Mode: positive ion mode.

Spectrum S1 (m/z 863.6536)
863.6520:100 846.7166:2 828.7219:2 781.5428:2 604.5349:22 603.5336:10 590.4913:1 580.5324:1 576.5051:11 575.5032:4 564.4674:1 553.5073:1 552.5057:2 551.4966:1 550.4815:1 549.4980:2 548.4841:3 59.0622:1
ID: Tentative composition C53H92KO6+. Retention time: 590 s.
Peak assignments: 863.6520: precursor | 604.5349: C41H73K+• | 603.5336: C39H71O4+ | 576.5051: C39H69K+• | 575.5032: C37H67O4+ | 551.4966: C37H68K+ | 549.4980: C34H70KO2+ | 548.4841: C35H64O4+•

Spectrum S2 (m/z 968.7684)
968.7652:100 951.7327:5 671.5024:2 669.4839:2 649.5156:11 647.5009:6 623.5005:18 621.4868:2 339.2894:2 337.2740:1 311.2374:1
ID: Composition C63H102NO6+; not identified further. Confidence 1.00. Retention time: 596 s.
Peak assignments: 968.7652: precursor | 671.5024: C45H67O4+ | 669.4839: C45H65O4+ | 649.5156: C43H69O4+ | 647.5009: C43H67O4+ | 623.5005: C41H67O4+ | 621.4868: C41H65O4+ | 339.2894: C21H39O3+ | 337.2740: C21H37O3+ | 311.2374: C22H31O+

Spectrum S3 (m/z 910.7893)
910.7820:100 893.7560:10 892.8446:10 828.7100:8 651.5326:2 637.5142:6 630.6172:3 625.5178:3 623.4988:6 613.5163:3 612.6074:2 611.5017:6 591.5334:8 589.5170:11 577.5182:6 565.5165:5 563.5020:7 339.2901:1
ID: Composition C58H104NO6+; not identified further. Confidence 0.99. Retention time: 621 s.
Peak assignments: 910.7820: precursor | 893.7560: C58H101O6+ | 828.7100: C52H94NO6+ | 651.5326: C43H71O4+ | 630.6172: C42H80NO2+ | 625.5178: C41H69O4+ | 613.5163: C40H69O4+ | 612.6074: C42H78NO+ | 611.5017: C40H67O4+ | 591.5334: C38H71O4+ | 589.5170: C38H69O4+ | 577.5182: C37H69O4+ | 565.5165: C36H69O4+ | 563.5020: C36H67O4+ | 339.2901: C21H39O3+

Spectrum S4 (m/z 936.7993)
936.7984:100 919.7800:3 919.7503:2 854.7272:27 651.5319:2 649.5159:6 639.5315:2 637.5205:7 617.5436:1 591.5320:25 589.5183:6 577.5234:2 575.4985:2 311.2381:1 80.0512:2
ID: Composition C60H106NO6+; not identified further. Confidence 0.99. Retention time: 624 s.
Peak assignments: 936.7984: precursor | 919.7800: C60H103O6+ | 854.7272: C54H96NO6+ | 651.5319: C43H71O4+ | 649.5159: C43H69O4+ | 639.5315: C42H71O4+ | 637.5205: C42H69O4+ | 591.5320: C38H71O4+ | 589.5183: C38H69O4+ | 311.2381: C22H31O+

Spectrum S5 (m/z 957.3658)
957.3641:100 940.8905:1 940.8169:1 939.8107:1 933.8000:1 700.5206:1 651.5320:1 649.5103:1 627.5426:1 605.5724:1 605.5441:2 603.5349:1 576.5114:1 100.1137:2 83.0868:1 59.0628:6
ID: Not annotated. Retention time: 632 s.

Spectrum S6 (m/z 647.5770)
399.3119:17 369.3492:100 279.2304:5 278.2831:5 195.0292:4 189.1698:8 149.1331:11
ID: No confident match or formula. Retention time: 635 s.

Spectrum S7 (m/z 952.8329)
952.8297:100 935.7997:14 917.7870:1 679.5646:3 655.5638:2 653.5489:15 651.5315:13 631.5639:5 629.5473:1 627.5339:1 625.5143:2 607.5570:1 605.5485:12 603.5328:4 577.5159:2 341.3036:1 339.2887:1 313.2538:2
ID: Composition C61H110NO6+; not identified further. Likely class: Glycerolipids. Confidence 1.00. Retention time: 640 s.
Peak assignments: 952.8297: precursor | 679.5646: C45H75O4+ | 655.5638: C43H75O4+ | 653.5489: C43H73O4+ | 651.5315: C43H71O4+ | 631.5639: C41H75O4+ | 629.5473: C41H73O4+ | 627.5339: C41H71O4+ | 605.5485: C39H73O4+ | 603.5328: C39H71O4+ | 577.5159: C37H69O4+ | 341.3036: C21H41O3+ | 339.2887: C21H39O3+ | 313.2538: C22H33O+

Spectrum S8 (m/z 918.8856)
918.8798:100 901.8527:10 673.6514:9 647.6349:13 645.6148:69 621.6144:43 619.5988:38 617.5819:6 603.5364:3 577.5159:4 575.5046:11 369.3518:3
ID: Tentative composition C59H116NO5+. Retention time: 693 s.
Peak assignments: 918.8798: precursor | 901.8527: C59H113O5+ | 673.6514: C45H85O3+ | 647.6349: C43H83O3+ | 645.6148: C43H81O3+ | 621.6144: C41H81O3+ | 619.5988: C41H79O3+ | 577.5159: C37H69O4+ | 369.3518: C27H45+

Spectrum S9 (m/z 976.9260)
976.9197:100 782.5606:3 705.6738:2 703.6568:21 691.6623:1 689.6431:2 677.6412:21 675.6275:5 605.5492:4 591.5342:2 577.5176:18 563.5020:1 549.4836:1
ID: [M+NH4]+ of TG 59:1, C62H118O6 (rule-based lipid annotation). Retention time: 706 s.
Peak assignments: 976.9197: precursor | 705.6738: C46H89O4+ | 703.6568: C46H87O4+ | 691.6623: C45H87O4+ | 689.6431: C45H85O4+ | 677.6412: C44H85O4+ | 675.6275: C44H83O4+ | 605.5492: C39H73O4+ | 591.5342: C38H71O4+ | 577.5176: C37H69O4+ | 563.5020: C36H67O4+

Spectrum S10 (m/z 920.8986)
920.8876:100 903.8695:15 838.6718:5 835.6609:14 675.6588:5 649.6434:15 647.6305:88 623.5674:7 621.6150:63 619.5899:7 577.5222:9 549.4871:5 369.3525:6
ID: Tentative composition C59H118NO5+. Retention time: 712 s.
Peak assignments: 903.8695: C59H115O5+ | 647.6305: C43H83O3+ | 621.6150: C41H81O3+ | 369.3525: C27H45+

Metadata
Organism or sample type: Homo sapiens
Clinical group: healthy control
Material: fasted plasma
Method: positive mode QTOF
Project: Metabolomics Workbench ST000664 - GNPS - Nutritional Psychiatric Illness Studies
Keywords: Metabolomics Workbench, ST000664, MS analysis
